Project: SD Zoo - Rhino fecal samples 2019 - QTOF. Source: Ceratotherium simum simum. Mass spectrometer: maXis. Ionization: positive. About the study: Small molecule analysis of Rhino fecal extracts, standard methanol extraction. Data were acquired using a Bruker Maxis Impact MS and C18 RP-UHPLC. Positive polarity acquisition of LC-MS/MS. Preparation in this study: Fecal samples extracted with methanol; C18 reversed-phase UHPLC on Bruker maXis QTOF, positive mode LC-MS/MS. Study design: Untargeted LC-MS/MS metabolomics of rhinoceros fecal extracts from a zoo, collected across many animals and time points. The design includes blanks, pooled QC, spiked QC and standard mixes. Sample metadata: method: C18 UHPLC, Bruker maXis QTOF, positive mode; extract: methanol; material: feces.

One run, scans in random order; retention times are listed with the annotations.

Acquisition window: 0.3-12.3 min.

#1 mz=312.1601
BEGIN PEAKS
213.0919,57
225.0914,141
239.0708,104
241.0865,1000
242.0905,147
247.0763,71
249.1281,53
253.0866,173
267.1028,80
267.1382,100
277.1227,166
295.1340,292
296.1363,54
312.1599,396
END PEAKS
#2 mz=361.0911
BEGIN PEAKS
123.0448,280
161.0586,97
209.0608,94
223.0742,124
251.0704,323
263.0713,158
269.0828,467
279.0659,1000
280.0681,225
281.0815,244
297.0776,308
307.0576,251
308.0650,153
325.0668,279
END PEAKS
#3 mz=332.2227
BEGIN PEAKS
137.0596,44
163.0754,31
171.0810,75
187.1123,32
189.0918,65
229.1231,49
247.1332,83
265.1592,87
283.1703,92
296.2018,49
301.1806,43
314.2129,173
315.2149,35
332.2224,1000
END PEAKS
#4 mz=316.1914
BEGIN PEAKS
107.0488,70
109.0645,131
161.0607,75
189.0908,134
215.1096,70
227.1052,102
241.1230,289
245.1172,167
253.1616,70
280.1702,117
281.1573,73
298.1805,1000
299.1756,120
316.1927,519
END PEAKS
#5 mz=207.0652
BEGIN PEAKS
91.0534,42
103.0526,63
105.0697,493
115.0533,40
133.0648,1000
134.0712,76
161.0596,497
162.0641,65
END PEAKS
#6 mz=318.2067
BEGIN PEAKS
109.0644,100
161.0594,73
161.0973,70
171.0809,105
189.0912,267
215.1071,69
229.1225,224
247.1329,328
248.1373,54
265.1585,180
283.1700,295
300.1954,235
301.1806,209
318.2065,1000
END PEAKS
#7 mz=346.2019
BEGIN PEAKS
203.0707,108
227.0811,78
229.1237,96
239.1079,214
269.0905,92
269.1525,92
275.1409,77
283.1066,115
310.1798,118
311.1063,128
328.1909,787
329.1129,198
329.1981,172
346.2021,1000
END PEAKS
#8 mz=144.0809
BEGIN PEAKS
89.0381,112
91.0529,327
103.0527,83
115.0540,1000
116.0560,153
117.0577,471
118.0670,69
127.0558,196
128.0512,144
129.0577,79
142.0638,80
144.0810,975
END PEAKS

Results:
1 (312.1601): Ion formula C19H22NO3+; adduct and structure open. It comes off at 209 s.
Peaks:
- 213.0919 C14H13O2+ (loss of C5H9NO)
- 225.0914 C15H13O2+ (loss of C4H9NO)
- 239.0708 C15H11O3+ (loss of C4H11N)
- 241.0865 C15H13O3+ (loss of C4H9N)
- 249.1281 C18H17O+ (loss of CH5NO2)
- 253.0866 C16H13O3+ (loss of C3H9N)
- 267.1028 C17H15O3+ (loss of C2H7N)
- 267.1382 C18H19O2+ (loss of CH3NO)
- 277.1227 C19H17O2+ (loss of H2O + NH3)
- 295.1340 C19H19O3+ (loss of NH3)
- 312.1599 C19H22NO3+ precursor
2 (361.0911): Ion C18H17O8+, likely [M+H]+ of C18H16O8; structure open. Confidence 0.99. It comes off at 47 s.
Peaks:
- 209.0608 C14H9O2+
- 251.0704 C16H11O3+
- 263.0713 C17H11O3+ (loss of CH6O5)
- 269.0828 C16H13O4+ (loss of C2H4O4)
- 279.0659 C17H11O4+ (loss of CH6O4)
- 281.0815 C17H13O4+ (loss of CH4O4)
- 297.0776 C17H13O5+ (loss of CH2O2 + H2O)
3 (332.2227): Tentative composition C20H30NO3+. Confidence 0.79. It comes off at 191 s.
Peaks:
- 163.0754 C10H11O2+
- 171.0810 C12H11O+
- 187.1123 C13H15O+
- 189.0918 C12H13O2+
- 229.1231 C15H17O2+
- 247.1332 C15H19O3+ (loss of C5H11N)
- 265.1592 C19H21O+ (loss of CH9NO2)
- 283.1703 C19H23O2+ (loss of CH7NO)
- 296.2018 C20H26NO+ (loss of 2 H2O)
- 301.1806 C19H25O3+ (loss of CH5N)
- 314.2129 C20H28NO2+ (loss of H2O)
- 332.2224 C20H30NO3+ precursor
4 (316.1914): Ion C19H26NO3+, likely [M+H]+ of C19H25NO3; structure open. It comes off at 204 s.
Peaks:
- 107.0488 C7H7O+
- 109.0645 C7H9O+
- 161.0607 C10H9O2+
- 189.0908 C12H13O2+
- 241.1230 C16H17O2+ (loss of C3H9NO)
- 245.1172 C15H17O3+ (loss of C4H9N)
- 253.1616 C18H21O+ (loss of CH5NO2)
- 280.1702 C19H22NO+ (loss of 2 H2O)
- 298.1805 C19H24NO2+ (loss of H2O)
- 316.1927 C19H26NO3+ precursor
Chance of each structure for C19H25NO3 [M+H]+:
- CC1=CCC2(O)C(C)N(C)CCC23c2c(C)ccc(O)c2OC13 6%
- CC12CCC3C(CC(=O)C4=CC(=O)CCC43C)C1CCC(=O)N2 4%
- something else 90%
5 (207.0652): Ion formula C11H11O4+; adduct and structure open. Confidence 1.00. It comes off at 173 s.
Peaks:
- 91.0534 C7H7+
- 105.0697 C8H9+
- 133.0648 C9H9O+ (loss of C2H2O3)
- 161.0596 C10H9O2+ (loss of CH2O2)
6 (318.2067): Ion formula C19H28NO3+; adduct and structure open. Confidence 0.98. It comes off at 189 s.
Peaks:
- 109.0644 C7H9O+
- 161.0594 C10H9O2+
- 161.0973 C11H13O+
- 171.0809 C12H11O+
- 189.0912 C12H13O2+
- 215.1071 C14H15O2+
- 229.1225 C15H17O2+ (loss of C4H11NO)
- 247.1329 C15H19O3+ (loss of C4H9N)
- 265.1585 C19H21O+ (loss of 2 H2O + NH3)
- 283.1700 C19H23O2+ (loss of H2O + NH3)
- 300.1954 C19H26NO2+ (loss of H2O)
- 301.1806 C19H25O3+ (loss of NH3)
- 318.2065 C19H28NO3+ precursor
7 (346.2019): Ion formula C20H28NO4+; adduct and structure open. It comes off at 206 s.
Peaks:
- 203.0707 C12H11O3+
- 229.1237 C15H17O2+
- 310.1798 C20H24NO2+ (loss of 2 H2O)
- 328.1909 C20H26NO3+ (loss of H2O)
- 346.2021 C20H28NO4+ precursor
8 (144.0809): Ion formula C10H10N+; adduct and structure open. Likely class: Indoles and derivatives. It comes off at 83 s.
Peaks:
- 89.0381 C7H5+ (loss of C3H5N)
- 115.0540 C9H7+ (loss of CH3N)
- 127.0558 C10H7+ (loss of NH3)
- 128.0512 C9H6N+ (loss of CH4)
- 144.0810 C10H10N+ precursor
